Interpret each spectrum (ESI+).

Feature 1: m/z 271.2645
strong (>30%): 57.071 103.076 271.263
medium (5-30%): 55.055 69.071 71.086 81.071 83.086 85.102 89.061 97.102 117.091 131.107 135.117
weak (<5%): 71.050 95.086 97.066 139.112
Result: Likely formula C17H34O2 ([M+H]+, ion C17H35O2+). Class: Fatty Acyls. Eluted at 38.2 min.
Candidates for C17H34O2 [M+H]+, with the chance of each: Methyl hexadecanoate, CCCCCCCCCCCCCCCC(=O)OC 38%; other 62%

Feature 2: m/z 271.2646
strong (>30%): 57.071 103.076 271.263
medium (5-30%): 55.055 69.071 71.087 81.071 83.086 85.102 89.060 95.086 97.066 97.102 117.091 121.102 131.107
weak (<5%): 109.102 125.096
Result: Assigned ions: 103.076 C5H11O2+, 57.071 C4H9+. Likely formula C17H34O2 ([M+H]+, ion C17H35O2+). Class: Fatty Acyls. Eluted at 38.3 min.
Candidates for C17H34O2 [M+H]+, with the chance of each: Methyl hexadecanoate, CCCCCCCCCCCCCCCC(=O)OC 38%; other 62%

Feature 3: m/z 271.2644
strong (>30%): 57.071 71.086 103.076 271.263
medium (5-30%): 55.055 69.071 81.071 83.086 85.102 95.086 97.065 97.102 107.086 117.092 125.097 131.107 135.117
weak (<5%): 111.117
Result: Fragments: 103.076 C5H11O2+, 71.086 C5H11+, 57.071 C4H9+. Likely formula C17H34O2 ([M+H]+, ion C17H35O2+). Eluted at 38.5 min.
Candidates for C17H34O2 [M+H]+, with the chance of each: Methyl hexadecanoate, CCCCCCCCCCCCCCCC(=O)OC 38%; other 62%

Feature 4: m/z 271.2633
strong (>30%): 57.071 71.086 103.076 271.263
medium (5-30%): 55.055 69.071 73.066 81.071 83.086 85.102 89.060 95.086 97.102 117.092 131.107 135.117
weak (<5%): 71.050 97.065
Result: Fragment formulas: 103.076 C5H11O2+, 57.071 C4H9+. Likely formula C17H34O2 ([M+H]+, ion C17H35O2+). Class: Fatty Acyls. Eluted at 39.1 min.
Candidates for C17H34O2 [M+H]+, with the chance of each: Methyl hexadecanoate, CCCCCCCCCCCCCCCC(=O)OC 38%; other 62%

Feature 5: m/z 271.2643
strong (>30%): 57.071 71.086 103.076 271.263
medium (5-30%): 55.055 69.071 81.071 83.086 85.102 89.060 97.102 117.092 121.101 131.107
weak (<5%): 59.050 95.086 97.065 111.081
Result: Fragments: 103.076 C5H11O2+, 71.086 C5H11+, 69.071 C5H9+, 57.071 C4H9+. Likely formula C17H34O2 ([M+H]+, ion C17H35O2+). Class: Fatty Acyls. Eluted at 38.9 min.
Candidates for C17H34O2 [M+H]+, with the chance of each: Methyl hexadecanoate, CCCCCCCCCCCCCCCC(=O)OC 38%; other 62%

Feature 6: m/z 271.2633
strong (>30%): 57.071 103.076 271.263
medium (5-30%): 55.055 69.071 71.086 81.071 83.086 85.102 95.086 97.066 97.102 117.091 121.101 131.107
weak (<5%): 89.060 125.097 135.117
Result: Peaks explained: 117.091 C6H13O2+, 103.076 C5H11O2+, 83.086 C6H11+, 71.086 C5H11+, 69.071 C5H9+, 57.071 C4H9+. Likely formula C17H34O2 ([M+H]+, ion C17H35O2+). Eluted at 39.0 min.
Candidates for C17H34O2 [M+H]+, with the chance of each: Methyl hexadecanoate, CCCCCCCCCCCCCCCC(=O)OC 38%; other 62%

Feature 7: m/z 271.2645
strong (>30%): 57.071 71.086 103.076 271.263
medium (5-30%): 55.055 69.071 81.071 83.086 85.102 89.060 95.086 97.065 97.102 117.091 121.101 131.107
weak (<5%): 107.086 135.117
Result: Peaks explained: 103.076 C5H11O2+, 57.071 C4H9+. Likely formula C17H34O2 ([M+H]+, ion C17H35O2+). Class: Fatty Acyls. Eluted at 38.0 min.
Candidates for C17H34O2 [M+H]+, with the chance of each: Methyl hexadecanoate, CCCCCCCCCCCCCCCC(=O)OC 38%; other 62%

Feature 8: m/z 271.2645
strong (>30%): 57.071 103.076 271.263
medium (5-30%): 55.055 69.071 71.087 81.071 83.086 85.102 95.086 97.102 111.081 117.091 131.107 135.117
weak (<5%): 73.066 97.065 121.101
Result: Likely formula C17H34O2 ([M+H]+, ion C17H35O2+). Class: Fatty Acyls. Eluted at 38.2 min.
Candidates for C17H34O2 [M+H]+, with the chance of each: Methyl hexadecanoate, CCCCCCCCCCCCCCCC(=O)OC 38%; other 62%

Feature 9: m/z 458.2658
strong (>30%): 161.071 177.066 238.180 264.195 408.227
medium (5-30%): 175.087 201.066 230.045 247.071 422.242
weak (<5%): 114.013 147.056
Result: Unknown. Eluted at 39.3 min.

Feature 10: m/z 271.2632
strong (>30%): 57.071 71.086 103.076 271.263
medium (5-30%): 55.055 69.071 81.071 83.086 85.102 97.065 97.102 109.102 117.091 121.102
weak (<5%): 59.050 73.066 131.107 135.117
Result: Likely formula C17H34O2 ([M+H]+, ion C17H35O2+). Class: Fatty Acyls. Eluted at 39.2 min.
Candidates for C17H34O2 [M+H]+, with the chance of each: Methyl hexadecanoate, CCCCCCCCCCCCCCCC(=O)OC 38%; other 62%

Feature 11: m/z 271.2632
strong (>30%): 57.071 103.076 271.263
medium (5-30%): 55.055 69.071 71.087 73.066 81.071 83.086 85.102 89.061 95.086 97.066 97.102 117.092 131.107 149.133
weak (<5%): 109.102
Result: Peaks explained: 103.076 C5H11O2+, 57.071 C4H9+. Likely formula C17H34O2 ([M+H]+, ion C17H35O2+). Class: Fatty Acyls. Eluted at 39.1 min.
Candidates for C17H34O2 [M+H]+, with the chance of each: Methyl hexadecanoate, CCCCCCCCCCCCCCCC(=O)OC 38%; other 62%

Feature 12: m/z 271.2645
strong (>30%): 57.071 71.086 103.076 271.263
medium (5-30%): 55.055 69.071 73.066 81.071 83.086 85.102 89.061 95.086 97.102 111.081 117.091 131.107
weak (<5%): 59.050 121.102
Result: Fragments: 103.076 C5H11O2+, 71.086 C5H11+, 57.071 C4H9+. Likely formula C17H34O2 ([M+H]+, ion C17H35O2+). Class: Fatty Acyls. Eluted at 38.3 min.
Candidates for C17H34O2 [M+H]+, with the chance of each: Methyl hexadecanoate, CCCCCCCCCCCCCCCC(=O)OC 38%; other 62%

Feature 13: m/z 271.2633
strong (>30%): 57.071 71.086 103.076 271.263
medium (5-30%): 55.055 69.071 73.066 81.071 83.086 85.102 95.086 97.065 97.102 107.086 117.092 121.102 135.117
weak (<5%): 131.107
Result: Likely formula C17H34O2 ([M+H]+, ion C17H35O2+). Eluted at 39.2 min.
Candidates for C17H34O2 [M+H]+, with the chance of each: Methyl hexadecanoate, CCCCCCCCCCCCCCCC(=O)OC 38%; other 62%

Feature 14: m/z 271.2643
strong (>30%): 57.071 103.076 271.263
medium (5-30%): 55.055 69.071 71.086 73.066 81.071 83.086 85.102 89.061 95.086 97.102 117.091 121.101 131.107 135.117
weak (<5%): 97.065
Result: Assigned ions: 117.091 C6H13O2+, 103.076 C5H11O2+, 71.086 C5H11+, 57.071 C4H9+. Likely formula C17H34O2 ([M+H]+, ion C17H35O2+). Class: Fatty Acyls. Eluted at 38.7 min.
Candidates for C17H34O2 [M+H]+, with the chance of each: Methyl hexadecanoate, CCCCCCCCCCCCCCCC(=O)OC 38%; other 62%

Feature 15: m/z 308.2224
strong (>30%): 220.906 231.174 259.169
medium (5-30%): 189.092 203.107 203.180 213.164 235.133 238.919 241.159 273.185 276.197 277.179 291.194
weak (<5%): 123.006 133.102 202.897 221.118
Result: No annotation. Eluted at 39.1 min.

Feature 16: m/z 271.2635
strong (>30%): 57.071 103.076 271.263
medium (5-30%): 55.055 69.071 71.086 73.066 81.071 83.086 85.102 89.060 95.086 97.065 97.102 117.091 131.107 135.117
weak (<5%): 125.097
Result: Peaks explained: 103.076 C5H11O2+, 71.086 C5H11+, 57.071 C4H9+. Likely formula C17H34O2 ([M+H]+, ion C17H35O2+). Class: Fatty Acyls. Eluted at 38.9 min.
Candidates for C17H34O2 [M+H]+, with the chance of each: Methyl hexadecanoate, CCCCCCCCCCCCCCCC(=O)OC 38%; other 62%

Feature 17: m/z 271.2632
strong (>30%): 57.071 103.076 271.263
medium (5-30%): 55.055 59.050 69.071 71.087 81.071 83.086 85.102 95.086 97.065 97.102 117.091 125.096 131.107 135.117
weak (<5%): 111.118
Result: Fragment formulas: 117.091 C6H13O2+, 103.076 C5H11O2+, 71.087 C5H11+, 57.071 C4H9+. Likely formula C17H34O2 ([M+H]+, ion C17H35O2+). Class: Fatty Acyls. Eluted at 39.2 min.
Candidates for C17H34O2 [M+H]+, with the chance of each: Methyl hexadecanoate, CCCCCCCCCCCCCCCC(=O)OC 38%; other 62%

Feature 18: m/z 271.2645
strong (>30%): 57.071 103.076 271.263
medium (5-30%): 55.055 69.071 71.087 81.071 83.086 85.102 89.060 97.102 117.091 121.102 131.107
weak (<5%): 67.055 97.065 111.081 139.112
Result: Likely formula C17H34O2 ([M+H]+, ion C17H35O2+). Class: Fatty Acyls. Eluted at 38.4 min.
Candidates for C17H34O2 [M+H]+, with the chance of each: Methyl hexadecanoate, CCCCCCCCCCCCCCCC(=O)OC 38%; other 62%

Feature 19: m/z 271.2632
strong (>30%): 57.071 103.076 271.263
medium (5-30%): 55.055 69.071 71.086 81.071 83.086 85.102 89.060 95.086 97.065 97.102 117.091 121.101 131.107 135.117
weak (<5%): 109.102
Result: Peaks explained: 117.091 C6H13O2+, 103.076 C5H11O2+, 83.086 C6H11+, 71.086 C5H11+, 69.071 C5H9+, 57.071 C4H9+. Likely formula C17H34O2 ([M+H]+, ion C17H35O2+). Class: Fatty Acyls. Eluted at 39.3 min.
Candidates for C17H34O2 [M+H]+, with the chance of each: Methyl hexadecanoate, CCCCCCCCCCCCCCCC(=O)OC 38%; other 62%

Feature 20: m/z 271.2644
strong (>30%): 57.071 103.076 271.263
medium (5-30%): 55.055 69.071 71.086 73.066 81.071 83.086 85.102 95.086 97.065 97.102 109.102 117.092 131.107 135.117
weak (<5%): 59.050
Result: Assigned ions: 103.076 C5H11O2+, 71.086 C5H11+, 69.071 C5H9+, 57.071 C4H9+. Likely formula C17H34O2 ([M+H]+, ion C17H35O2+). Class: Fatty Acyls. Eluted at 38.6 min.
Candidates for C17H34O2 [M+H]+, with the chance of each: Methyl hexadecanoate, CCCCCCCCCCCCCCCC(=O)OC 38%; other 62%

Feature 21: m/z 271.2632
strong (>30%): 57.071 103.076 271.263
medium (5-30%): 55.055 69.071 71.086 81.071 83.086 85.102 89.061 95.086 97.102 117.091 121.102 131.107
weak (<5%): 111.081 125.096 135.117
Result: Main product ions: 103.076 C5H11O2+, 57.071 C4H9+. Likely formula C17H34O2 ([M+H]+, ion C17H35O2+). Class: Fatty Acyls. Eluted at 39.3 min.
Candidates for C17H34O2 [M+H]+, with the chance of each: Methyl hexadecanoate, CCCCCCCCCCCCCCCC(=O)OC 38%; other 62%

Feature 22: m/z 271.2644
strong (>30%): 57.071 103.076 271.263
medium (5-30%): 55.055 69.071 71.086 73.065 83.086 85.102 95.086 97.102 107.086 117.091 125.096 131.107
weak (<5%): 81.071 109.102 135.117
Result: Peaks explained: 103.076 C5H11O2+, 57.071 C4H9+. Likely formula C17H34O2 ([M+H]+, ion C17H35O2+). Class: Fatty Acyls. Eluted at 38.5 min.
Candidates for C17H34O2 [M+H]+, with the chance of each: Methyl hexadecanoate, CCCCCCCCCCCCCCCC(=O)OC 38%; other 62%

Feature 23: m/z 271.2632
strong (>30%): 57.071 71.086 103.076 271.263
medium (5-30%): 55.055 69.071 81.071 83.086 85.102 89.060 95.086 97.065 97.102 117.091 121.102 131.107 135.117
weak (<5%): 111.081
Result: Fragment formulas: 103.076 C5H11O2+, 71.086 C5H11+, 69.071 C5H9+, 57.071 C4H9+. Likely formula C17H34O2 ([M+H]+, ion C17H35O2+). Class: Fatty Acyls. Eluted at 39.3 min.
Candidates for C17H34O2 [M+H]+, with the chance of each: Methyl hexadecanoate, CCCCCCCCCCCCCCCC(=O)OC 38%; other 62%

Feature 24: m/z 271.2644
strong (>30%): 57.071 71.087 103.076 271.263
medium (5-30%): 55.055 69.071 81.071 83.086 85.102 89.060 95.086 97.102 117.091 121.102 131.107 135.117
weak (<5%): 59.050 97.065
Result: Peaks explained: 103.076 C5H11O2+, 57.071 C4H9+. Likely formula C17H34O2 ([M+H]+, ion C17H35O2+). Class: Fatty Acyls. Eluted at 38.5 min.
Candidates for C17H34O2 [M+H]+, with the chance of each: Methyl hexadecanoate, CCCCCCCCCCCCCCCC(=O)OC 38%; other 62%

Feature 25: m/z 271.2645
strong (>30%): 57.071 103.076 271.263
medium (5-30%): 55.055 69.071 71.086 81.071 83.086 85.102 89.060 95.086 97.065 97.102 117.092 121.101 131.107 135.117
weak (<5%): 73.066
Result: Likely formula C17H34O2 ([M+H]+, ion C17H35O2+). Eluted at 38.3 min.
Candidates for C17H34O2 [M+H]+, with the chance of each: Methyl hexadecanoate, CCCCCCCCCCCCCCCC(=O)OC 38%; other 62%

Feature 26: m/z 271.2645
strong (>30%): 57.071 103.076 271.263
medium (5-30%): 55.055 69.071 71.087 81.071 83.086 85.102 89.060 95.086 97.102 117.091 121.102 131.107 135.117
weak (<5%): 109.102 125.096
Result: Fragments: 117.091 C6H13O2+, 103.076 C5H11O2+, 83.086 C6H11+, 71.087 C5H11+, 69.071 C5H9+, 57.071 C4H9+. Likely formula C17H34O2 ([M+H]+, ion C17H35O2+). Eluted at 38.2 min.
Candidates for C17H34O2 [M+H]+, with the chance of each: Methyl hexadecanoate, CCCCCCCCCCCCCCCC(=O)OC 38%; other 62%

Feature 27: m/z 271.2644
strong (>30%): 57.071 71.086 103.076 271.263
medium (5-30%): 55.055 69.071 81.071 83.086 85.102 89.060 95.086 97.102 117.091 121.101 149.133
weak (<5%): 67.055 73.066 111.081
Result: Fragments: 103.076 C5H11O2+, 71.086 C5H11+, 57.071 C4H9+. Likely formula C17H34O2 ([M+H]+, ion C17H35O2+). Class: Fatty Acyls. Eluted at 38.0 min.
Candidates for C17H34O2 [M+H]+, with the chance of each: Methyl hexadecanoate, CCCCCCCCCCCCCCCC(=O)OC 38%; other 62%

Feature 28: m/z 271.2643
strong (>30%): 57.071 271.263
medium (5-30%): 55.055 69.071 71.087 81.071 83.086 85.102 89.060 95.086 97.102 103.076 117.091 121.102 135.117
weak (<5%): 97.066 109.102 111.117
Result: Fragment formulas: 117.091 C6H13O2+, 103.076 C5H11O2+, 71.087 C5H11+, 57.071 C4H9+. Likely formula C17H34O2 ([M+H]+, ion C17H35O2+). Class: Fatty Acyls. Eluted at 38.8 min.
Candidates for C17H34O2 [M+H]+, with the chance of each: Methyl hexadecanoate, CCCCCCCCCCCCCCCC(=O)OC 38%; other 62%

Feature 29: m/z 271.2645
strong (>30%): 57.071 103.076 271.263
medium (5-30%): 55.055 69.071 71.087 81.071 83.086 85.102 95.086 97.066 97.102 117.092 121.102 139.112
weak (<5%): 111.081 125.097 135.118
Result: Likely formula C17H34O2 ([M+H]+, ion C17H35O2+). Class: Fatty Acyls. Eluted at 38.1 min.
Candidates for C17H34O2 [M+H]+, with the chance of each: Methyl hexadecanoate, CCCCCCCCCCCCCCCC(=O)OC 38%; other 62%

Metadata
Species: Streptomyces coelicolor
Acquired on: Diones UltiMate 3000
Preparation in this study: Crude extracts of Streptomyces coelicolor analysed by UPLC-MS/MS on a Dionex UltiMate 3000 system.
Project: Streptomyces data August 2019
Tags: Streptomyces
MassIVE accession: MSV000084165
